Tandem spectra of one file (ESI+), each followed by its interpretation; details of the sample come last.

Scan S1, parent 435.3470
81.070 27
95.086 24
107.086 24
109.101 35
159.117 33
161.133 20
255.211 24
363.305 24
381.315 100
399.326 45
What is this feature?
Assigned ions: 399.326 C27H43O2+, 381.315 C27H41O+, 159.117 C12H15+, 109.101 C8H13+. Ion formula C27H47O4+; adduct and structure open. Likely class: Steroids and steroid derivatives. tR 304 s.

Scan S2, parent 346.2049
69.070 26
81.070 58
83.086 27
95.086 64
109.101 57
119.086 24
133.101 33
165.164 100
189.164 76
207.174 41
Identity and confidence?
Ion formula C17H32NO4S+; adduct and structure open. tR 308 s.

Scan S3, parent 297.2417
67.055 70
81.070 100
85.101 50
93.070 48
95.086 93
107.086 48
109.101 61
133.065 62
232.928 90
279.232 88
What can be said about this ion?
Ion formula C18H33O3+; adduct and structure open. tR 309 s.

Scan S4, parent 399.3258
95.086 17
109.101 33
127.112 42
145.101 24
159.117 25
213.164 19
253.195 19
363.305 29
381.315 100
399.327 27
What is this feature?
Ion formula C27H43O2+; adduct and structure open. Likely class: Steroids and steroid derivatives. tR 299 s.

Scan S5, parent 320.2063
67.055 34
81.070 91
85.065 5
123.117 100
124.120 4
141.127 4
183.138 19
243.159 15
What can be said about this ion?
Ion formula C15H30NO6+; adduct and structure open. tR 310 s.

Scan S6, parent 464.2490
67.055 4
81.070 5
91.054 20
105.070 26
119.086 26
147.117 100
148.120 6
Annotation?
Peaks explained: 147.117 C11H15+, 105.070 C8H9+. Likely formula C21H34O10 ([M+NH4]+, ion C21H38NO10+). Likely class: Carboxylic acids and derivatives. tR 308 s.

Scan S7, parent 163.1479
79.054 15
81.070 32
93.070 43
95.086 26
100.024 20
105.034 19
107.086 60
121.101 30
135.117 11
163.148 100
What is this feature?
Peaks explained: 107.086 C8H11+, 93.070 C7H9+, 81.070 C6H9+. Ion formula C12H19+; adduct and structure open. tR 317 s.

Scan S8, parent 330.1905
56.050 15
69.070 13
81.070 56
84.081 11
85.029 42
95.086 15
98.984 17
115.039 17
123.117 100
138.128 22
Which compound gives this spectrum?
Lipid: CAR 9:2;O2 (C16H27NO6, [M+H]+). Only the carbons, unsaturation and extra oxygens of the chain are known. tR 312 s.

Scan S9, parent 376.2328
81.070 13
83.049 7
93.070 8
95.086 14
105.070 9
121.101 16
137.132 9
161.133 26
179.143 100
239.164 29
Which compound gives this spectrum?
Assigned ions: 239.164 C14H23O3+, 179.143 C12H19O+, 161.133 C12H17+. Likely formula C18H30O7 ([M+NH4]+, ion C18H34NO7+). tR 319 s.

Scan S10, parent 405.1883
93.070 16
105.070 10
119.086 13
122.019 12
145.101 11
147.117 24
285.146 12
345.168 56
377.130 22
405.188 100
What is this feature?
Assigned ions: 345.168 C18H26NaO5+, 147.117 C11H15+, 93.070 C7H9+. Likely formula C20H30O7 ([M+Na]+, ion C20H30NaO7+). tR 312 s.
Candidates for C20H30O7 [M+Na]+, with the chance of each: 0.10 C=CCCCC(OC(C)=O)C1OCC(C(=C)C)C(OC(C)=O)C1OC(C)=O; 0.90 none of these

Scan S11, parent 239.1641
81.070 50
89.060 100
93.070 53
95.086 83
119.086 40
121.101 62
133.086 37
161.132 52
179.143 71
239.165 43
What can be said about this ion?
Fragments: 179.143 C12H19O+, 161.132 C12H17+, 121.101 C9H13+, 95.086 C7H11+, 93.070 C7H9+, 81.070 C6H9+. Likely formula C14H22O3 ([M+H]+, ion C14H23O3+). tR 306 s.

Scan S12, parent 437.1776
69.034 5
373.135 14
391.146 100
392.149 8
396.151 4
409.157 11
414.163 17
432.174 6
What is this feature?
Unknown. tR 317 s.

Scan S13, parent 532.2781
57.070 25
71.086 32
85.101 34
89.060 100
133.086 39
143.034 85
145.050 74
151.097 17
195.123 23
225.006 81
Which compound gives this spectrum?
Fragments: 225.006 C6H9O7S+, 145.050 C6H9O4+, 143.034 C6H7O4+, 89.060 C4H9O2+, 85.101 C6H13+, 71.086 C5H11+. Likely formula C22H42O11S ([M+NH4]+, ion C22H46NO11S+). Likely class: Fatty Acyls. tR 316 s.

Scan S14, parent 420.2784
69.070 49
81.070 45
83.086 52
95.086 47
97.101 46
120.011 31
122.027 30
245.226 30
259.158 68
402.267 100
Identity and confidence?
Fragments: 402.267 C21H40NO4S+, 83.086 C6H11+, 69.070 C5H9+. Likely formula C21H41NO5S ([M+H]+, ion C21H42NO5S+). tR 310 s.

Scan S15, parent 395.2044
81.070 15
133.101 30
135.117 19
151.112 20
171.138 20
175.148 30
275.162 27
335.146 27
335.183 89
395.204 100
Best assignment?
Assigned ions: 335.183 C17H28NaO5+, 175.148 C13H19+. Likely formula C19H32O7 ([M+Na]+, ion C19H32NaO7+). tR 313 s.

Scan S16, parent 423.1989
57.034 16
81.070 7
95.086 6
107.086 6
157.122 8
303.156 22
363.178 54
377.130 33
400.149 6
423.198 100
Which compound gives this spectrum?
Fragment formulas: 363.178 C18H28NaO6+, 303.156 C16H24NaO4+, 57.034 C3H5O+. Likely formula C20H32O8 ([M+Na]+, ion C20H32NaO8+). tR 308 s.

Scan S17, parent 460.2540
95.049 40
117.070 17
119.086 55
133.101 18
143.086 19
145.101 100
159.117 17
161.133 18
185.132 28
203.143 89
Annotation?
Assigned ions: 203.143 C14H19O+, 145.101 C11H13+. Likely formula C22H34O9 ([M+NH4]+, ion C22H38NO9+). tR 304 s.

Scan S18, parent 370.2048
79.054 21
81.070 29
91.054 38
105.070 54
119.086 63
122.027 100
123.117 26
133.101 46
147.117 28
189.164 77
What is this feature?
Assigned ions: 189.164 C14H21+, 122.027 C3H8NO2S+, 119.086 C9H11+, 105.070 C8H9+, 91.054 C7H7+, 81.070 C6H9+. Likely formula C19H31NO4S ([M+H]+, ion C19H32NO4S+). tR 306 s.
Candidates for C19H31NO4S [M+H]+, with the chance of each: 0.14 CCCCCCCC=CC=CC=CC(CC(=O)O)SCC(N)C(=O)O (in silico); 0.86 none of these

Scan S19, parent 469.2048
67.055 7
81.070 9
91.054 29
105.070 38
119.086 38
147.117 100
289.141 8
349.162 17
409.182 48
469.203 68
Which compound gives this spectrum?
Assigned ions: 409.182 C19H30NaO8+, 147.117 C11H15+, 105.070 C8H9+. Likely formula C21H34O10 ([M+Na]+, ion C21H34NaO10+). Likely class: Carboxylic acids and derivatives. tR 308 s.

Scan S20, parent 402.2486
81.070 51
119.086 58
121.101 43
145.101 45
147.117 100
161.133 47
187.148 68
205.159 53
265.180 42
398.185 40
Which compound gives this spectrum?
Fragments: 187.148 C14H19+, 147.117 C11H15+. Likely formula C20H32O7 ([M+NH4]+, ion C20H36NO7+). tR 318 s.

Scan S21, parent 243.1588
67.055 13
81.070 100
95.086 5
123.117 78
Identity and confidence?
Main product ions: 123.117 C9H15+, 95.086 C7H11+, 81.070 C6H9+, 67.055 C5H7+. Likely formula C13H22O4 ([M+H]+, ion C13H23O4+). tR 317 s.

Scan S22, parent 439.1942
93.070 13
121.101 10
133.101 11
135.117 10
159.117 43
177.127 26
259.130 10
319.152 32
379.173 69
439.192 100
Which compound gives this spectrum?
Main product ions: 379.173 C18H28NaO7+, 159.117 C12H15+. Likely formula C20H32O9 ([M+Na]+, ion C20H32NaO9+). Likely class: Carboxylic acids and derivatives. tR 303 s.

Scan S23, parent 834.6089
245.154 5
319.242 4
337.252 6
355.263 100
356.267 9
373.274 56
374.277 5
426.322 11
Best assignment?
Ion formula C48H84NO10+; adduct and structure open. tR 297 s.

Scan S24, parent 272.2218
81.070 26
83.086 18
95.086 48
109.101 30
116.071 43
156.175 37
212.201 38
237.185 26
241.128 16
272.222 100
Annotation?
Ion formula C15H30NO3+; adduct and structure open. tR 307 s.

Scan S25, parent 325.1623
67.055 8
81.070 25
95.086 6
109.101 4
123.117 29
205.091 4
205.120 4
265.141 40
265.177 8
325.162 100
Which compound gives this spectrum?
Main product ions: 265.141 C13H22NaO4+, 123.117 C9H15+, 81.070 C6H9+. Likely formula C15H26O6 ([M+Na]+, ion C15H26NaO6+). Likely class: Carboxylic acids and derivatives. tR 309 s.
Candidates for C15H26O6 [M+Na]+, with the chance of each: 0.05 (3,6-diacetyloxy-2,4-dimethylheptyl) acetate, CC(=O)OCC(C)C(OC(C)=O)C(C)CC(C)OC(C)=O; 0.04 [(3R,4S,6R)-4,6-diacetyloxy-7-methyloctan-3-yl] acetate, CCC(OC(C)=O)C(CC(OC(C)=O)C(C)C)OC(C)=O; 0.03 CCCCCC(OC(C)=O)C(CCOC(C)=O)OC(C)=O (in silico); 0.88 none of these

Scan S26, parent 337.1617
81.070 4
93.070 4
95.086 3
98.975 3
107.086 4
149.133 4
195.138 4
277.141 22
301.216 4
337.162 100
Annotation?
Likely formula C16H26O6 ([M+Na]+, ion C16H26NaO6+). tR 300 s.

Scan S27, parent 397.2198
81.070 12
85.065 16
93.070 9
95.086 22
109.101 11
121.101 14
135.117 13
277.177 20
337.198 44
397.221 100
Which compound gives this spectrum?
Fragments: 337.198 C17H30NaO5+, 277.177 C15H26NaO3+, 95.086 C7H11+, 85.065 C5H9O+. Likely formula C19H34O7 ([M+Na]+, ion C19H34NaO7+). tR 304 s.

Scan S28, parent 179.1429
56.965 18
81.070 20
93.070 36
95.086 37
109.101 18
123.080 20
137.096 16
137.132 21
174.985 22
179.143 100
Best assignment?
Fragment formulas: 137.132 C10H17+, 95.086 C7H11+, 93.070 C7H9+. Ion formula C12H19O+; adduct and structure open. tR 316 s.

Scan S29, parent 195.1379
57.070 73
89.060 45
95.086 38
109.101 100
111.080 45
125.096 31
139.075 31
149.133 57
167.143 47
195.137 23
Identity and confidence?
Ion formula C12H19O2+; adduct and structure open. tR 307 s.

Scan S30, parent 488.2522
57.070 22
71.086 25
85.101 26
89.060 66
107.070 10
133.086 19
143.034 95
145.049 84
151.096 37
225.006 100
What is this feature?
Fragment formulas: 225.006 C6H9O7S+, 145.049 C6H9O4+, 143.034 C6H7O4+, 89.060 C4H9O2+. Likely formula C20H38O10S ([M+NH4]+, ion C20H42NO10S+). Likely class: Fatty Acyls. tR 316 s.
Candidates for C20H38O10S [M+NH4]+, with the chance of each: 0.08 CCCCCCCCCCOCCOCCOCCOC(=O)CC(C(=O)O)S(=O)(=O)O (in silico); 0.06 CCCCCCCCCCOCCOCCOCCOC(=O)C(CC(=O)O)S(=O)(=O)O (in silico); 0.86 none of these

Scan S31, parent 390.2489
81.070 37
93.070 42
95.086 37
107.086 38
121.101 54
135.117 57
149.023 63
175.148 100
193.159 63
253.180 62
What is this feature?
Peaks explained: 253.180 C15H25O3+, 193.159 C13H21O+, 175.148 C13H19+, 149.023 C8H5O3+. Likely formula C19H32O7 ([M+NH4]+, ion C19H36NO7+). tR 318 s.

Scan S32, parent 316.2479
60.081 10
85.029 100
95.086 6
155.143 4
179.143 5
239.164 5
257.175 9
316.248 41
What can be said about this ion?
C17H33NO4, seen as [M+H]+: CAR 10:0. Class: acylcarnitine. tR 303 s.

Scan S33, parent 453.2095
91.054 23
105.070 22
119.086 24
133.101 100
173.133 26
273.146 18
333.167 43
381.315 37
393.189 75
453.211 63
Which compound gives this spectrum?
Likely formula C21H34O9 ([M+Na]+, ion C21H34NaO9+). tR 299 s.

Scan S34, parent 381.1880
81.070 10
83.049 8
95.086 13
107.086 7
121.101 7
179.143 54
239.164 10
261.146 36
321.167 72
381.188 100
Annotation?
Likely formula C18H30O7 ([M+Na]+, ion C18H30NaO7+). tR 312 s.

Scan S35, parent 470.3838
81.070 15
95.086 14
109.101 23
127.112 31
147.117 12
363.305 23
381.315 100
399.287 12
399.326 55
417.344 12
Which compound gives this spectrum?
Fragment formulas: 399.326 C27H43O2+, 381.315 C27H41O+, 127.112 C8H15O+, 109.101 C8H13+, 95.086 C7H11+, 81.070 C6H9+. Likely formula C27H48O5 ([M+NH4]+, ion C27H52NO5+). Likely class: Steroids and steroid derivatives. tR 300 s.
Candidates for C27H48O5 [M+NH4]+, with the chance of each: 0.14 5beta-Bufol, CC(CCCC(C)(O)CO)C1CCC2C3C(O)CC4CC(O)CCC4(C)C3CC(O)C12C; 0.08 5b-Cholestane-3a,7a,12a,24,25-pentol, CC(CCC(O)C(C)(C)O)C1CCC2C3C(O)CC4CC(O)CCC4(C)C3CC(O)C12C; 0.05 5b-Cholestane-3a,7a,12a,23R,25-pentol, CC(CC(O)CC(C)(C)O)C1CCC2C3C(O)CC4CC(O)CCC4(C)C3CC(O)C12C; 0.04 5beta-cholestane-3alpha,7alpha,12alpha,24,26-pentol, CC(CO)C(O)CCC(C)C1CCC2C3C(O)CC4CC(O)CCC4(C)C3CC(O)C12C; 0.69 none of these

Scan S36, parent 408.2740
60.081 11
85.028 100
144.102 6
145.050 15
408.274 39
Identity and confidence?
CAR 16:4;O, C23H37NO5, [M+H]+; acylcarnitine by its class-specific fragments. tR 314 s.

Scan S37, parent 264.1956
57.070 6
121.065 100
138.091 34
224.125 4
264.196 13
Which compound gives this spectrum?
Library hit: c1cc(O)ccc1CCNC(=O)CCCCCCC; C16H25NO2; [M+H]+. tR 301 s.

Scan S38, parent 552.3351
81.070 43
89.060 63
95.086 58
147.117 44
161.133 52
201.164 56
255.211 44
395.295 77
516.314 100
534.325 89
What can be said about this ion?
Assigned ions: 534.325 C30H48NO5S+, 516.314 C30H46NO4S+. Best ion formula, uncertain: C30H50NO6S+. tR 306 s.

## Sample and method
Organism: Homo sapiens
Mass spectrometer: Q Exactive
Study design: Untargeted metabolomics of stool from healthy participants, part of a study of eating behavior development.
Method: C18 RP-UHPLC, Q Exactive, positive mode
Material: stool
Clinical group: healthy
Extract: ethanol-water (9:1)
Dataset: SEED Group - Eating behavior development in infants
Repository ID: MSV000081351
